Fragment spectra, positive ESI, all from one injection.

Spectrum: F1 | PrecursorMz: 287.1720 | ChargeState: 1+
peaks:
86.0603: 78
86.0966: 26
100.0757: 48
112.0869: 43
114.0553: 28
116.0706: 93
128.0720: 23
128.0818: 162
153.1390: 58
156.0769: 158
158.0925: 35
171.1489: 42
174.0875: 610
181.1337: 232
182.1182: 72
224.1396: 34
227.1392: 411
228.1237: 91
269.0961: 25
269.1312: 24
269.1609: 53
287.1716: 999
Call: Ion C12H23N4O4+, likely [M+H]+ of C12H22N4O4; structure open. (p = 0.96). Observed at 2.0 min.
Peaks: 287.1716 C12H23N4O4+ precursor; 269.1609 C12H21N4O3+ (loss of H2O); 228.1237 C11H18NO4+ (loss of CH5N3); 227.1392 C11H19N2O3+ (loss of CH4N2O); 224.1396 C11H18N3O2+ (loss of CH5NO2); 182.1182 C10H16NO2+ (loss of C2H7N3O2); 181.1337 C10H17N2O+ (loss of C2H6N2O3); 174.0875 C6H12N3O3+ (loss of C6H11NO); 171.1489 C9H19N2O+ (loss of C3H4N2O3); 158.0925 C6H12N3O2+ (loss of C6H11NO2); 156.0769 C6H10N3O2+ (loss of C6H13NO2); 153.1390 C9H17N2+ (loss of C3H6N2O4); 128.0818 C5H10N3O+ (loss of C7H13NO3); 116.0706 C5H10NO2+ (loss of C7H13N3O2); 114.0553 C5H8NO2+ (loss of C7H15N3O2); 112.0869 C5H10N3+ (loss of C7H13NO4); 100.0757 C5H10NO+ (loss of C7H13N3O3); 86.0966 C5H12N+; 86.0603 C4H8NO+

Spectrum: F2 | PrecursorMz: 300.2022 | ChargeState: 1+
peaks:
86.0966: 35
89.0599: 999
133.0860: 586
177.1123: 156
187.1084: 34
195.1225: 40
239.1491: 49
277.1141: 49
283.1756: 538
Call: Best structure, with high confidence: Hexaethylene glycol, OCCOCCOCCOCCOCCOCCO (C12H26O7, [M+NH4]+). (p = 0.93). Observed at 1.5 min.
Chance of each structure for C12H26O7 [M+NH4]+: Hexaethylene glycol, OCCOCCOCCOCCOCCOCCO 0.93; other 0.07
Peaks: 283.1756 C12H27O7+ (loss of NH3); 239.1491 C10H23O6+ (loss of C2H7NO); 195.1225 C8H19O5+ (loss of C4H11NO2); 133.0860 C6H13O3+ (loss of C6H17NO4); 89.0599 C4H9O2+

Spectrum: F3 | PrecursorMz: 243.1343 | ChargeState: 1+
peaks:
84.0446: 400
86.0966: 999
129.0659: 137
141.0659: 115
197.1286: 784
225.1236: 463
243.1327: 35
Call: Ion formula C11H19N2O4+; adduct and structure open. (p = 1.00). Observed at 1.8 min.
Peaks: 243.1327 C11H19N2O4+ precursor; 225.1236 C11H17N2O3+ (loss of H2O); 197.1286 C10H17N2O2+ (loss of CH2O2); 141.0659 C6H9N2O2+ (loss of C5H10O2); 129.0659 C5H9N2O2+ (loss of C6H10O2); 86.0966 C5H12N+ (loss of C6H7NO4); 84.0446 C4H6NO+ (loss of C7H13NO3)

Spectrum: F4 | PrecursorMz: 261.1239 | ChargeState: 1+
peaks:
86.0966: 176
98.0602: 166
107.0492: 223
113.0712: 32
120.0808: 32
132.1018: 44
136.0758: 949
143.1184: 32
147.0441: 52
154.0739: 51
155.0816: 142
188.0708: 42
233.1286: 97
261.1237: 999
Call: [M+H]+ of C14H16N2O3. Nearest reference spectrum cyclo(tyrosyl-prolyl), O=C1C(Cc2ccc(O)cc2)N=C(O)C2CCCN12; the fit is partial, so an isomer is as likely. Observed at 1.6 min.
Peaks: 261.1237 C14H17N2O3+ precursor; 233.1286 C13H17N2O2+ (loss of CO); 155.0816 C7H11N2O2+ (loss of C7H6O); 147.0441 C9H7O2+ (loss of C5H10N2O); 136.0758 C8H10NO+ (loss of C6H7NO2); 113.0712 C5H9N2O+ (loss of C9H8O2); 107.0492 C7H7O+ (loss of C7H10N2O2); 98.0602 C5H8NO+ (loss of C9H9NO2)

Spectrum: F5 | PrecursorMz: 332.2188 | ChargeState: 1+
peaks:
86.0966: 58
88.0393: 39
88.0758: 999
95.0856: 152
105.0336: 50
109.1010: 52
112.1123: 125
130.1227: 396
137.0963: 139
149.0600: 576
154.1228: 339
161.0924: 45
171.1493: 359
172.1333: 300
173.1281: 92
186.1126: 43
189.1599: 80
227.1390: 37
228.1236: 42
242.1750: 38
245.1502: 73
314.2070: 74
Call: Ion formula probably C15H30N3O5+. (p = 0.59). Observed at 2.2 min.
Peaks: 314.2070 C15H28N3O4+ (loss of H2O); 245.1502 C11H21N2O4+ (loss of C4H9NO); 228.1236 C11H18NO4+ (loss of C4H12N2O); 189.1599 C9H21N2O2+ (loss of C6H9NO3); 186.1126 C9H16NO3+ (loss of C6H14N2O2); 173.1281 C8H17N2O2+ (loss of C7H13NO3); 172.1333 C9H18NO2+ (loss of C6H12N2O3); 171.1493 C9H19N2O+ (loss of C6H11NO4); 161.0924 C6H13N2O3+ (loss of C9H17NO2); 154.1228 C9H16NO+ (loss of C6H14N2O4); 149.0600 C9H9O2+ (loss of C6H21N3O3); 137.0963 C9H13O+ (loss of C6H17N3O4); 130.1227 C7H16NO+; 112.1123 C7H14N+; 109.1010 C8H13+; 105.0336 C7H5O+; 95.0856 C7H11+; 88.0758 C4H10NO+; 86.0966 C5H12N+

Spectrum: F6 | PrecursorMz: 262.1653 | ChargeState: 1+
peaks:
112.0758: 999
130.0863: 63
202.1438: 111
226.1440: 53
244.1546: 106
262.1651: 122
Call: Ion C12H24NO5+, likely [M+H]+ of C12H23NO5; structure open. (p = 0.93). Observed at 2.0 min.
Peaks: 262.1651 C12H24NO5+ precursor; 244.1546 C12H22NO4+ (loss of H2O); 226.1440 C12H20NO3+ (loss of 2 H2O); 202.1438 C10H20NO3+ (loss of C2H4O2); 130.0863 C6H12NO2+ (loss of C6H12O3); 112.0758 C6H10NO+ (loss of C6H14O4)

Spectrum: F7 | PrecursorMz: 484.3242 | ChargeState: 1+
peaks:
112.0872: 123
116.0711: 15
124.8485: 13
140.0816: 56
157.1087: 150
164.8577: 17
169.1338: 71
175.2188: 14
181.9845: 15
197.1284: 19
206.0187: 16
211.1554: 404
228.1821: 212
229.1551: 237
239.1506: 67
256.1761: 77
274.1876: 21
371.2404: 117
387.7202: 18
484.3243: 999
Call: Ion C22H42N7O5+, likely [M+H]+ of C22H41N7O5; structure open. (p = 0.99). Observed at 1.9 min.
Chance of each structure for C22H41N7O5 [M+H]+: CCC(C)C(NC(=O)C1CCCN1C(=O)C(NC(=O)C(N)CCCNC(=N)N)C(C)C)C(=O)O (in silico) 0.08; CC(C)CC(NC(=O)C1CCCN1C(=O)C(NC(=O)C(N)CCCNC(=N)N)C(C)C)C(=O)O (in silico) 0.07; other 0.85
Peaks: 484.3243 C22H42N7O5+ precursor; 371.2404 C16H31N6O4+ (loss of C6H11NO); 274.1876 C11H24N5O3+; 256.1761 C11H22N5O2+; 239.1506 C11H19N4O2+; 229.1551 C11H21N2O3+; 228.1821 C10H22N5O+; 211.1554 C10H19N4O+; 197.1284 C10H17N2O2+; 169.1338 C9H17N2O+; 157.1087 C6H13N4O+; 140.0816 C6H10N3O+; 112.0872 C5H10N3+

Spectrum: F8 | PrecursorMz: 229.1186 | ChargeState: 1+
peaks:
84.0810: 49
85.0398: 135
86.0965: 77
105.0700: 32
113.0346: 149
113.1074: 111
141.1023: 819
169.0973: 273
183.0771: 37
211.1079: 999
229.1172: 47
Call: Ion C10H17N2O4+, likely [M+H]+ of C10H16N2O4; structure open. (p = 0.96). Observed at 1.3 min.
Chance of each structure for C10H16N2O4 [M+H]+: CC(C)CC1NC(=O)C(CC(=O)O)NC1=O 0.17; 2-(5-butan-2-yl-3,6-dioxopiperazin-2-yl)acetic acid, CCC(C)C1NC(=O)C(CC(=O)O)NC1=O (in silico) 0.04; other 0.79
Peaks: 229.1172 C10H17N2O4+ precursor; 211.1079 C10H15N2O3+ (loss of H2O); 169.0973 C8H13N2O2+ (loss of C2H4O2); 141.1023 C7H13N2O+ (loss of C3H4O3); 113.1074 C6H13N2+ (loss of C4H4O4); 113.0346 C4H5N2O2+ (loss of C6H12O2); 86.0965 C5H12N+ (loss of C5H5NO4); 85.0398 C3H5N2O+ (loss of C7H12O3); 84.0810 C5H10N+ (loss of C5H7NO4)

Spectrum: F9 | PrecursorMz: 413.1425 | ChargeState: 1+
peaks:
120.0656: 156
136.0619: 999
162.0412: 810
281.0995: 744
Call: N6-Threonylcarbamoyladenosine, C15H20N6O8, [M+H]+, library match (level 2). SMILES CC(O)C(NC(=O)Nc1ncnc2c1ncn2C1OC(CO)C(O)C1O)C(=O)O Isomers are not excluded. Observed at 1.7 min.
Peaks: 281.0995 C10H13N6O4+ (loss of C5H8O4); 162.0412 C6H4N5O+; 136.0619 C5H6N5+ protonated adenine; 120.0656 C4H10NO3+

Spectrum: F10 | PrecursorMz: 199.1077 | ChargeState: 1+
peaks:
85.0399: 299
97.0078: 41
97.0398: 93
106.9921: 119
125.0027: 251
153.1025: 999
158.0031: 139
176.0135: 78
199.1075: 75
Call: Ion C9H15N2O3+, likely [M+H]+ of C9H14N2O3; structure open. (p = 0.94). Observed at 2.3 min.
Peaks: 199.1075 C9H15N2O3+ precursor; 153.1025 C8H13N2O+ (loss of CH2O2); 97.0398 C4H5N2O+ (loss of C5H10O2); 85.0399 C3H5N2O+ (loss of C6H10O2)

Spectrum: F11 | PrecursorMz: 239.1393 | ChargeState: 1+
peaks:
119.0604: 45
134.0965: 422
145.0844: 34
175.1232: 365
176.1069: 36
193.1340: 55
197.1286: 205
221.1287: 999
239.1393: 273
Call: Ion formula C12H19N2O3+; adduct and structure open. May be an in-source fragment. (p = 0.99). Observed at 1.9 min.
Peaks: 239.1393 C12H19N2O3+ precursor; 221.1287 C12H17N2O2+ (loss of H2O); 197.1286 C10H17N2O2+ (loss of C2H2O); 193.1340 C11H17N2O+ (loss of CH2O2); 175.1232 C11H15N2+ (loss of CH2O2 + H2O); 134.0965 C9H12N+ (loss of C3H7NO3); 119.0604 C7H7N2+ (loss of C5H12O3)

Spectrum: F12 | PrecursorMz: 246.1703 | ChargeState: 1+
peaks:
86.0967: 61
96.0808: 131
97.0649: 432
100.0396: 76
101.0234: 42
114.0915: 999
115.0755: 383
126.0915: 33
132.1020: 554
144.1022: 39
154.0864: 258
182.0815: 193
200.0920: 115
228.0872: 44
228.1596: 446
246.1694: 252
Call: Ion formula C12H24NO4+; adduct and structure open. (p = 1.00). Observed at 2.1 min.
Peaks: 246.1694 C12H24NO4+ precursor; 228.1596 C12H22NO3+ (loss of H2O); 132.1020 C6H14NO2+ (loss of C6H10O2); 115.0755 C6H11O2+ (loss of C6H13NO2); 114.0915 C6H12NO+ (loss of C6H12O3); 101.0234 C4H5O3+ (loss of C8H19NO); 100.0396 C4H6NO2+ (loss of C8H18O2); 97.0649 C6H9O+ (loss of C6H15NO3); 96.0808 C6H10N+ (loss of C6H14O4); 86.0967 C5H12N+ (loss of C7H12O4)

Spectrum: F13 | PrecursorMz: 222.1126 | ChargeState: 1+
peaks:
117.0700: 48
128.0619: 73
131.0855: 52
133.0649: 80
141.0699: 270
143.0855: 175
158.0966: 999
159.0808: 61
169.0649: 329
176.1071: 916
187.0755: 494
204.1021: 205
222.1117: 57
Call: Ion C12H16NO3+, likely [M+H]+ of C12H15NO3; structure open. (p = 0.98). Observed at 1.4 min.
Peaks: 222.1117 C12H16NO3+ precursor; 204.1021 C12H14NO2+ (loss of H2O); 187.0755 C12H11O2+ (loss of H2O + NH3); 176.1071 C11H14NO+ (loss of CH2O2); 169.0649 C12H9O+ (loss of 2 H2O + NH3); 159.0808 C11H11O+ (loss of CH5NO2); 158.0966 C11H12N+ (loss of CH2O2 + H2O); 143.0855 C11H11+ (loss of CH5NO3); 141.0699 C11H9+ (loss of CH7NO3); 133.0649 C9H9O+ (loss of C3H7NO2); 131.0855 C10H11+ (loss of C2H5NO3); 117.0700 C9H9+ (loss of C3H7NO3)

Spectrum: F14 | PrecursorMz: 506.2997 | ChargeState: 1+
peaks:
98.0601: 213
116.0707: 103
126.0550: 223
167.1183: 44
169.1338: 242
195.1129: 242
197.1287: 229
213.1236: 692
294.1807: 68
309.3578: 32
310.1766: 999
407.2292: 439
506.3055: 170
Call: Ion C25H40N5O6+, likely [M+H]+ of C25H39N5O6; structure open. (p = 0.97). Observed at 2.3 min.
Chance of each structure for C25H39N5O6 [M+H]+: CC(C)C(N)C(=O)N1CCCC1C(=O)N1CCCC1C(=O)N1CCCC1C(=O)N1CCCC1C(=O)O (in silico) 0.20; other 0.80
Peaks: 407.2292 C20H31N4O5+ (loss of C5H9NO); 310.1766 C15H24N3O4+ (loss of C10H16N2O2); 294.1807 C15H24N3O3+; 213.1236 C10H17N2O3+; 197.1287 C10H17N2O2+; 195.1129 C10H15N2O2+; 169.1338 C9H17N2O+; 167.1183 C9H15N2O+; 126.0550 C6H8NO2+; 116.0707 C5H10NO2+; 98.0601 C5H8NO+

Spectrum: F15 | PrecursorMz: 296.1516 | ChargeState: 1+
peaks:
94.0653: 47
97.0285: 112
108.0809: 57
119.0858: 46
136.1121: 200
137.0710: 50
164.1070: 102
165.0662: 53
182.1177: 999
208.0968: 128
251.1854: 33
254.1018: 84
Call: Ion formula C15H22NO5+; adduct and structure open. (p = 0.99). Observed at 2.4 min.
Peaks: 254.1018 C12H16NO5+ (loss of C3H6); 208.0968 C11H14NO3+ (loss of C4H8O2); 182.1177 C10H16NO2+ (loss of C5H6O3); 164.1070 C10H14NO+ (loss of C5H8O4); 136.1121 C9H14N+ (loss of C6H8O5); 119.0858 C9H11+ (loss of C6H11NO5); 108.0809 C7H10N+ (loss of C8H12O5); 97.0285 C5H5O2+ (loss of C10H17NO3); 94.0653 C6H8N+

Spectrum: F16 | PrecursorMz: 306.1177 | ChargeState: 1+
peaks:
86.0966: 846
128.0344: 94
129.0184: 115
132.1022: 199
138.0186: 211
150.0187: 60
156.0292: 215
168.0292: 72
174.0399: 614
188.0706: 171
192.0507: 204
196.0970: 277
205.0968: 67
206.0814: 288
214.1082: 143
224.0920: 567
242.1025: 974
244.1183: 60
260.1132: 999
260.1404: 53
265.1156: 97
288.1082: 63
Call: Ion formula C12H20NO8+; adduct and structure open. Class: Carboxylic acids and derivatives. (p = 1.00). Observed at 1.7 min.
Peaks: 288.1082 C12H18NO7+ (loss of H2O); 260.1132 C11H18NO6+ (loss of CH2O2); 244.1183 C11H18NO5+ (loss of CH2O3); 242.1025 C11H16NO5+ (loss of CH2O2 + H2O); 224.0920 C11H14NO4+ (loss of CH6O4); 214.1082 C10H16NO4+ (loss of C2H4O4); 206.0814 C11H12NO3+ (loss of CH8O5); 196.0970 C10H14NO3+ (loss of C2H6O5); 192.0507 C6H10NO6+ (loss of C6H10O2); 188.0706 C11H10NO2+ (loss of CH10O6); 174.0399 C6H8NO5+ (loss of C6H12O3); 168.0292 C7H6NO4+ (loss of C5H14O4); 156.0292 C6H6NO4+ (loss of C6H14O4); 150.0187 C7H4NO3+ (loss of C5H16O5); 138.0186 C6H4NO3+ (loss of C6H16O5); 132.1022 C6H14NO2+ (loss of C6H6O6); 129.0184 C5H5O4+ (loss of C7H15NO4); 128.0344 C5H6NO3+ (loss of C7H14O5); 86.0966 C5H12N+

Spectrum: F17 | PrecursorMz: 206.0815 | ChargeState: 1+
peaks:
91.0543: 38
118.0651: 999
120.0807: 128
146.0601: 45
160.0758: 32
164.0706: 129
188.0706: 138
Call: Ion formula C11H12NO3+; adduct and structure open. (p = 1.00). Observed at 2.5 min.
Peaks: 188.0706 C11H10NO2+ (loss of H2O); 164.0706 C9H10NO2+ (loss of C2H2O); 146.0601 C9H8NO+ (loss of C2H4O2); 120.0807 C8H10N+ (loss of C3H2O3); 118.0651 C8H8N+ (loss of C3H4O3)

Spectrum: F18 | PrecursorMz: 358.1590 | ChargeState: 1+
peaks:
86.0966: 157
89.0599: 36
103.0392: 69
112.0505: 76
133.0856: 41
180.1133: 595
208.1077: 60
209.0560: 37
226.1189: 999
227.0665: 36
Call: Ion C15H24N3O7+, likely [M+H]+ of C15H23N3O7; structure open. (p = 0.97). Observed at 1.9 min.
Peaks: 226.1189 C10H16N3O3+ (loss of C5H8O4); 208.1077 C10H14N3O2+ (loss of C5H10O5); 180.1133 C9H14N3O+ (loss of C6H10O6); 133.0856 C6H13O3+; 112.0505 C4H6N3O+; 103.0392 C4H7O3+; 86.0966 C5H12N+

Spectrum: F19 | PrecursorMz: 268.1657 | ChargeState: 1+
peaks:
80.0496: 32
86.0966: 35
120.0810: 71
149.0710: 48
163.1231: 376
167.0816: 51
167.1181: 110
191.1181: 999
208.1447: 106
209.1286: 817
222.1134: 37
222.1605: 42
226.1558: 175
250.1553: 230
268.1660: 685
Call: Ion C13H22N3O3+, likely [M+H]+ of C13H21N3O3; structure open. (p = 0.93). Observed at 1.9 min.
Peaks: 268.1660 C13H22N3O3+ precursor; 250.1553 C13H20N3O2+ (loss of H2O); 226.1558 C11H20N3O2+ (loss of C2H2O); 222.1605 C12H20N3O+ (loss of CH2O2); 209.1286 C11H17N2O2+ (loss of C2H5NO); 208.1447 C11H18N3O+ (loss of C2H4O2); 191.1181 C11H15N2O+ (loss of C2H7NO2); 167.1181 C9H15N2O+ (loss of C4H7NO2); 167.0816 C8H11N2O2+ (loss of C5H11NO); 163.1231 C10H15N2+ (loss of C3H7NO3); 149.0710 C8H9N2O+ (loss of C5H13NO2); 120.0810 C8H10N+ (loss of C5H12N2O3)

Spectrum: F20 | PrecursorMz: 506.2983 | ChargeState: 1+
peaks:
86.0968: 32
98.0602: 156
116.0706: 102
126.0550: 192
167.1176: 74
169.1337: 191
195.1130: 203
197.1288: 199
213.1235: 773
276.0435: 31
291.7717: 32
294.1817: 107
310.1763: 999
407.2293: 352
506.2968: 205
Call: Ion C25H40N5O6+, likely [M+H]+ of C25H39N5O6; structure open. (p = 0.97). Observed at 1.6 min.
Chance of each structure for C25H39N5O6 [M+H]+: CC(C)C(N)C(=O)N1CCCC1C(=O)N1CCCC1C(=O)N1CCCC1C(=O)N1CCCC1C(=O)O (in silico) 0.20; other 0.80
Peaks: 506.2968 C25H40N5O6+ precursor; 407.2293 C20H31N4O5+ (loss of C5H9NO); 310.1763 C15H24N3O4+ (loss of C10H16N2O2); 294.1817 C15H24N3O3+; 213.1235 C10H17N2O3+; 197.1288 C10H17N2O2+; 195.1130 C10H15N2O2+; 169.1337 C9H17N2O+; 167.1176 C9H15N2O+; 126.0550 C6H8NO2+; 116.0706 C5H10NO2+; 98.0602 C5H8NO+

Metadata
Species: Bacillus subtilis
Acquired on: Q Exactive
Study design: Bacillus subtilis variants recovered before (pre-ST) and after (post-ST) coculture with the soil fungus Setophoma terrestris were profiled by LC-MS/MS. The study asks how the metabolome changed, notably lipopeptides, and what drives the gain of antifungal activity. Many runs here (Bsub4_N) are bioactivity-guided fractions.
Project: Bacillus-Fungus interaction IV
